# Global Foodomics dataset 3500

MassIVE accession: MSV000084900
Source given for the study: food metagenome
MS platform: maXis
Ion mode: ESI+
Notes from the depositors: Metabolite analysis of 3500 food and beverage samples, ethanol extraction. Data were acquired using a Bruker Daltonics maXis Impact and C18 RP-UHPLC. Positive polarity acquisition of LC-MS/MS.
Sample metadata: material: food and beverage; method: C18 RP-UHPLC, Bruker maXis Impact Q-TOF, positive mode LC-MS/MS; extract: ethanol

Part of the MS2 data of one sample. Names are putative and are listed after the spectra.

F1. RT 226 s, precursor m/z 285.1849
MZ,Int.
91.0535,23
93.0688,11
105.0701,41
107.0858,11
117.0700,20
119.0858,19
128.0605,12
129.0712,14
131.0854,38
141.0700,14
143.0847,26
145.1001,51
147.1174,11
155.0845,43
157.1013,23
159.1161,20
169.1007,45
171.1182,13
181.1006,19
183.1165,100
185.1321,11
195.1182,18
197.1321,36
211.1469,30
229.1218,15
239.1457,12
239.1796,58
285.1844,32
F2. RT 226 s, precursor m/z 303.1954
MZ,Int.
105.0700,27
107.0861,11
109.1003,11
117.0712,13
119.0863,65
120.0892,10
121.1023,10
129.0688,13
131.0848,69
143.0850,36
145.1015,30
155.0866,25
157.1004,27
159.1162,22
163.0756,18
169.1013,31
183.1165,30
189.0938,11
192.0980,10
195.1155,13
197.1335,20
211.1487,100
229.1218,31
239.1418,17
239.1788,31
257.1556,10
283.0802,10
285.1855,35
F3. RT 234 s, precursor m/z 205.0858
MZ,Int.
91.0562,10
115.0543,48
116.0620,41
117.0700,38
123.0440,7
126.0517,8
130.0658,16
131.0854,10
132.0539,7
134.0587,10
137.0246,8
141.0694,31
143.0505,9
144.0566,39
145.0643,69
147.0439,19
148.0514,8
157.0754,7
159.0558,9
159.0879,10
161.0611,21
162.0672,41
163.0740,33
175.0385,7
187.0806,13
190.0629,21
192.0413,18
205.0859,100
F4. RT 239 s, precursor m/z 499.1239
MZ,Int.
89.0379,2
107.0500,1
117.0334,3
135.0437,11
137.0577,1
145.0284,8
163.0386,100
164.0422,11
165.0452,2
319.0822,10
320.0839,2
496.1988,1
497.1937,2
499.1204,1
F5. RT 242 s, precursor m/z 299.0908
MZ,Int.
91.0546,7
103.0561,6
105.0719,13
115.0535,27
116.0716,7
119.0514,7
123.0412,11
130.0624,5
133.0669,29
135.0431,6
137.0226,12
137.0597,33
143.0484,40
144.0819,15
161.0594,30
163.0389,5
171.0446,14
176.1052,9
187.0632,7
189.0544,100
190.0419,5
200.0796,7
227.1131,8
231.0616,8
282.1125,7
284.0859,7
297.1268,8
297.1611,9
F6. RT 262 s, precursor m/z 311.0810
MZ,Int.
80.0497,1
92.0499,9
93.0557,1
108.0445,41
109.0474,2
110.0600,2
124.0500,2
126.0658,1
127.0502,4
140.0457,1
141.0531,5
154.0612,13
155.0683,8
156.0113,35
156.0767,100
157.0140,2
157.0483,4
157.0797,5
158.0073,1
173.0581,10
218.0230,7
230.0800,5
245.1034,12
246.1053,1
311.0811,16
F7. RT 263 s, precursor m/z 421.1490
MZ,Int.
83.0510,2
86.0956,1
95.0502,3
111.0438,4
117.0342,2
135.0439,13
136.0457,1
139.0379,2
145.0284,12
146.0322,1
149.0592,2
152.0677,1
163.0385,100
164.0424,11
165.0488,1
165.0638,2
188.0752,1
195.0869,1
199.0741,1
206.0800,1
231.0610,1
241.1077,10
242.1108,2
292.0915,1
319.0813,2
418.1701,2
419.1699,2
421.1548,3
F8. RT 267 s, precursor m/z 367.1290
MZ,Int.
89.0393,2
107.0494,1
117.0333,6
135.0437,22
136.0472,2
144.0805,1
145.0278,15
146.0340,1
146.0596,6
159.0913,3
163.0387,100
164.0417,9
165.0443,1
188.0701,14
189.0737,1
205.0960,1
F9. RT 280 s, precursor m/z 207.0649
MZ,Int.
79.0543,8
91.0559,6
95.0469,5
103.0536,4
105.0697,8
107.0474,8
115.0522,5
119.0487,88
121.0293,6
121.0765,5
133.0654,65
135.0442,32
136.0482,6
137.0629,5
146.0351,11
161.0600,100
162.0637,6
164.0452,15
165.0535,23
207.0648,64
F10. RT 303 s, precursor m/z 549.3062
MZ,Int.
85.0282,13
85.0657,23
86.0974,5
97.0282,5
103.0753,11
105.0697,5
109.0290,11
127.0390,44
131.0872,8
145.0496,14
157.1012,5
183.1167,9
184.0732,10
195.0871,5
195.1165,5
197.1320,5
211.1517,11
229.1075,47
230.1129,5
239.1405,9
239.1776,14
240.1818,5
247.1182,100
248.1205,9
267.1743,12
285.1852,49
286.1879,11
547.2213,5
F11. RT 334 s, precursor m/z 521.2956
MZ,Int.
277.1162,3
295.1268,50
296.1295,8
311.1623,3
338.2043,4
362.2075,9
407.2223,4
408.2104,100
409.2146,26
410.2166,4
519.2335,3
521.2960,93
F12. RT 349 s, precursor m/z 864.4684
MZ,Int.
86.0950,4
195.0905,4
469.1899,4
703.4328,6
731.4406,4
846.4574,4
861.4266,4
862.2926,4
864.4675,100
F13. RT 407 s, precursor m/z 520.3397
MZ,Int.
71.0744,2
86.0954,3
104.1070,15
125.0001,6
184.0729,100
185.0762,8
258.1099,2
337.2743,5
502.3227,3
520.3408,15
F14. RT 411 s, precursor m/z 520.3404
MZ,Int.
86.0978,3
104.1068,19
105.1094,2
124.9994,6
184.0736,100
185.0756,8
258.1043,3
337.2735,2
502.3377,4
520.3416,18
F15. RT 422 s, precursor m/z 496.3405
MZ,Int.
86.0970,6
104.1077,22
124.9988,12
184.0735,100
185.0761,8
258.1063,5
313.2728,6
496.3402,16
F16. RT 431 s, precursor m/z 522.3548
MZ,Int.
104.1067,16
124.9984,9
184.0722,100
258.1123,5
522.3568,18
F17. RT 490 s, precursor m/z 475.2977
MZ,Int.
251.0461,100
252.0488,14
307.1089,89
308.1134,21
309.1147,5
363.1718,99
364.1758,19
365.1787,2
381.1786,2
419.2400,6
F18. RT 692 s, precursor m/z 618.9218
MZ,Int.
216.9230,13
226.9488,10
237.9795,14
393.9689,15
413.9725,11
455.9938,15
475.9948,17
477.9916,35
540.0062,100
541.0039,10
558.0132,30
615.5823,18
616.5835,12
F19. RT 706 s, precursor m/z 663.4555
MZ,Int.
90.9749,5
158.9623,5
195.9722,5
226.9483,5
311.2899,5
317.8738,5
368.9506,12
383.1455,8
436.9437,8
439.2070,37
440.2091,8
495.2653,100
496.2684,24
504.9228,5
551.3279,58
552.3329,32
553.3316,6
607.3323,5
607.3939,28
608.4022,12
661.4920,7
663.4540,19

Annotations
F1 (285.1849): The ion is C19H25O2+. Possibly an in-source product of F2.
Peak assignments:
m/z 91.0535 C7H7+
m/z 93.0688 C7H9+
m/z 105.0701 C8H9+
m/z 107.0858 C8H11+
m/z 117.0700 C9H9+
m/z 119.0858 C9H11+
m/z 131.0854 C10H11+
m/z 141.0700 C11H9+
m/z 143.0847 C11H11+
m/z 145.1001 C11H13+
m/z 147.1174 C11H15+
m/z 155.0845 C12H11+
m/z 157.1013 C12H13+
m/z 159.1161 C12H15+
m/z 169.1007 C13H13+
m/z 181.1006 C14H13+
m/z 183.1165 C14H15+
m/z 185.1321 C14H17+
m/z 197.1321 C15H17+ (C4H8O2 lost)
m/z 211.1469 C16H19+ (C3H6O2 lost)
m/z 229.1218 C15H17O2+ (C4H8 lost)
m/z 239.1796 C18H23+ (CH2O2 lost)
m/z 285.1844 C19H25O2+ precursor
F2 (303.1954): The ion is C19H27O3+.
Peak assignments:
m/z 105.0700 C8H9+
m/z 107.0861 C8H11+
m/z 109.1003 C8H13+
m/z 129.0688 C10H9+
m/z 131.0848 C10H11+
m/z 143.0850 C11H11+
m/z 145.1015 C11H13+
m/z 157.1004 C12H13+
m/z 159.1162 C12H15+
m/z 163.0756 C10H11O2+
m/z 169.1013 C13H13+
m/z 183.1165 C14H15+
m/z 211.1487 C16H19+ (C3H8O3 lost)
m/z 229.1218 C15H17O2+ (C4H10O lost)
m/z 239.1418 C17H19O+ (C2H8O2 lost)
m/z 239.1788 C18H23+ (CH2O2 + H2O lost)
m/z 285.1855 C19H25O2+ (H2O lost)
F3 (205.0858): The ion is C12H13O3+.
Peak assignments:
m/z 115.0543 C9H7+ (C3H6O3 lost)
m/z 116.0620 C9H8+•
m/z 117.0700 C9H9+ (C3H4O3 lost)
m/z 123.0440 C7H7O2+ (C5H6O lost)
m/z 131.0854 C10H11+ (C2H2O3 lost)
m/z 141.0694 C11H9+ (CH2O2 + H2O lost)
m/z 144.0566 C10H8O+•
m/z 145.0643 C10H9O+ (C2H4O2 lost)
m/z 147.0439 C9H7O2+ (C3H6O lost)
m/z 148.0514 C9H8O2+•
m/z 162.0672 C10H10O2+•
m/z 175.0385 C10H7O3+ (C2H6 lost)
m/z 190.0629 C11H10O3+•
m/z 205.0859 C12H13O3+ precursor
F4 (499.1239): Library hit: Isochlorogenic acid A; C25H24O12; [M+H-H2O]+; OC1C(OC(=O)C=Cc2ccc(O)c(O)c2)CC(O)(C(=O)O)CC1OC(=O)C=Cc1ccc(O)c(O)c1. The isomer Cynarin (O=C(C=Cc1ccc(O)c(O)c1)OC1CC(OC(=O)C=Cc2ccc(O)c(O)c2)(C(=O)O)CC(O)C1O) fits about as well.
Peak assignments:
m/z 89.0379 C7H5+
m/z 107.0500 C7H7O+
m/z 117.0334 C8H5O+
m/z 135.0437 C8H7O2+
m/z 145.0284 C9H5O2+
m/z 163.0386 C9H7O3+
m/z 319.0822 C16H15O7+
m/z 499.1204 C25H23O11+ precursor
F5 (299.0908): The ion is C17H15O5+.
Chance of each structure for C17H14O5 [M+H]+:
O=C(C=Cc1ccc2c(c1)OCCO2)c1ccc(O)cc1O, p=0.14
1,5-bis(3,4-dihydroxyphenyl)penta-2,4-dien-1-one, O=C(C=CC=Cc1ccc(O)c(O)c1)c1ccc(O)c(O)c1, p=0.07
not listed, p=0.79
Peak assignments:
m/z 91.0546 C7H7+
m/z 115.0535 C9H7+
m/z 135.0431 C8H7O2+
m/z 137.0226 C7H5O3+
m/z 137.0597 C8H9O2+
m/z 143.0484 C10H7O+
m/z 161.0594 C10H9O2+
m/z 163.0389 C9H7O3+
m/z 171.0446 C11H7O2+
m/z 189.0544 C11H9O3+
F6 (311.0810): The ion is C12H15N4O4S+. Likely class: Benzene and substituted derivatives.
Peak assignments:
m/z 92.0499 C6H6N+
m/z 108.0445 C6H6NO+
m/z 154.0612 C6H8N3O2+
m/z 156.0113 C6H6NO2S+
m/z 156.0767 C6H10N3O2+
m/z 218.0230 C6H8N3O4S+ (C6H7N lost)
m/z 245.1034 C12H13N4O2+ (H2O2S lost)
m/z 311.0811 C12H15N4O4S+ precursor
F7 (421.1490): The ion is C21H25O9+.
Peak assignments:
m/z 135.0439 C8H7O2+
m/z 145.0284 C9H5O2+
m/z 163.0385 C9H7O3+
m/z 241.1077 C12H17O5+
F8 (367.1290): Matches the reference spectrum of N-Caffeoyltryptophan. Formula C20H18N2O5, ion [M+H]+, structure O=C(C=Cc1ccc(O)c(O)c1)NC(Cc1c[nH]c2ccccc12)C(=O)O. (Organic acids and derivatives / Carboxylic acids and derivatives).
Peak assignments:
m/z 89.0393 C7H5+
m/z 107.0494 C7H7O+
m/z 117.0333 C8H5O+
m/z 135.0437 C8H7O2+ (piece *C=Cc1ccc(O)c(O)c1)
m/z 144.0805 C10H10N+
m/z 145.0278 C9H5O2+
m/z 146.0596 C9H8NO+
m/z 159.0913 C10H11N2+ tryptophan immonium
m/z 163.0387 C9H7O3+ caffeoyl acylium
m/z 188.0701 C11H10NO2+ (piece *C(Cc1c[nH]c2ccccc12)C(=O)O)
m/z 205.0960 C11H13N2O2+ (piece *NC(Cc1c[nH]c2ccccc12)C(=O)O)
F9 (207.0649): Likely formula C11H10O4 ([M+H]+, ion C11H11O4+).
Peak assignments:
m/z 79.0543 C6H7+
m/z 103.0536 C8H7+
m/z 105.0697 C8H9+
m/z 119.0487 C8H7O+ (C3H4O3 lost)
m/z 133.0654 C9H9O+ (C2H2O3 lost)
m/z 135.0442 C8H7O2+ (C3H4O2 lost)
m/z 146.0351 C9H6O2+•
m/z 161.0600 C10H9O2+ (CH2O2 lost)
m/z 165.0535 C9H9O3+ (C2H2O lost)
m/z 207.0648 C11H11O4+ precursor
F10 (549.3062): The ion is C30H45O9+.
Chance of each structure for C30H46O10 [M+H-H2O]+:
C=C1C2CCC3C4(C)CC(OC5OC(CO)C(O)C(O)C5OC(=O)CC(C)C)CC(C(=O)O)C4CCC3(C2)C1O, p=0.08
C=C1C2CCC3C4(C)CC(OC5OC(COC(=O)CC(C)C)C(O)C(O)C5O)CC(C(=O)O)C4CCC3(C2)C1O, p=0.06
not listed, p=0.86
Peak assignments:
m/z 85.0282 C4H5O2+
m/z 97.0282 C5H5O2+
m/z 103.0753 C5H11O2+
m/z 105.0697 C8H9+
m/z 109.0290 C6H5O2+
m/z 127.0390 C6H7O3+
m/z 145.0496 C6H9O4+
m/z 157.1012 C12H13+
m/z 183.1167 C14H15+
m/z 184.0732 C9H12O4+•
m/z 195.1165 C15H15+
m/z 197.1320 C15H17+
m/z 229.1075 C11H17O5+
m/z 247.1182 C11H19O6+
m/z 267.1743 C19H23O+
m/z 285.1852 C19H25O2+
F11 (521.2956): Likely formula C24H42N4O7 ([M+Na]+, ion C24H42N4NaO7+). Likely class: Carboxylic acids and derivatives.
Peak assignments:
m/z 295.1268 C12H20N2NaO5+
m/z 521.2960 C24H42N4NaO7+ precursor
F12 (864.4684): Not annotated.
F13 (520.3397): lysophosphatidylcholine; LPC 18:2; C26H50NO7P; [M+H]+.
Peak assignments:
m/z 104.1070 C5H14NO+
m/z 125.0001 C2H6O4P+
m/z 184.0729 C5H15NO4P+
m/z 337.2743 C21H37O3+
m/z 520.3408 C26H51NO7P+ precursor
F14 (520.3404): lysophosphatidylcholine; LPC 18:2; C26H50NO7P; [M+H]+.
Peak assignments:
m/z 104.1068 C5H14NO+
m/z 124.9994 C2H6O4P+
m/z 184.0736 C5H15NO4P+
m/z 520.3416 C26H51NO7P+ precursor
F15 (496.3405): Lipid: LPC 16:0 (C24H50NO7P, [M+H]+).
Peak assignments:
m/z 86.0970 C5H12N+
m/z 104.1077 C5H14NO+
m/z 124.9988 C2H6O4P+
m/z 184.0735 C5H15NO4P+
m/z 313.2728 C19H37O3+
m/z 496.3402 C24H51NO7P+ precursor
F16 (522.3548): The ion is C26H53NO7P+. Likely class: Glycerophospholipids.
Peak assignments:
m/z 104.1067 C5H14NO+
m/z 184.0722 C5H15NO4P+
m/z 522.3568 C26H53NO7P+ precursor
F17 (475.2977): Likely formula C28H43O4P ([M+H]+, ion C28H44O4P+).
Chance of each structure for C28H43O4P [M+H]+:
bis(2,4-ditert-butylphenyl) hydrogen phosphate, CC(C)(C)c1ccc(OP(=O)(O)Oc2ccc(C(C)(C)C)cc2C(C)(C)C)c(C(C)(C)C)c1, p=0.30
bis(2,6-ditert-butylphenyl) hydrogen phosphate, CC(C)(C)c1cccc(C(C)(C)C)c1OP(=O)(O)Oc1c(C(C)(C)C)cccc1C(C)(C)C, p=0.07
CC(C)(C)CC(C)(C)c1ccc(OP(=O)(O)Oc2ccc(C(C)(C)CC(C)(C)C)cc2)cc1, p=0.04
bis(3,5-ditert-butylphenyl) hydrogen phosphate, CC(C)(C)c1cc(OP(=O)(O)Oc2cc(C(C)(C)C)cc(C(C)(C)C)c2)cc(C(C)(C)C)c1, p=0.03
not listed, p=0.56
Peak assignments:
m/z 251.0461 C12H12O4P+
m/z 307.1089 C16H20O4P+
m/z 363.1718 C20H28O4P+
F18 (618.9218): No annotation.
F19 (663.4555): [M+H]+, C42H63O4P, CC(C)(C)c1ccc(OP(=O)(Oc2ccc(C(C)(C)C)cc2C(C)(C)C)Oc2ccc(C(C)(C)C)cc2C(C)(C)C)c(C(C)(C)C)c1, Tris(2,4-di-tert-butylphenyl)phosphate [level 2].
Peak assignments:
m/z 495.2653 C30H40O4P+
m/z 551.3279 C34H48O4P+
m/z 552.3329 C34H49O4P+•
m/z 663.4540 C42H64O4P+ precursor
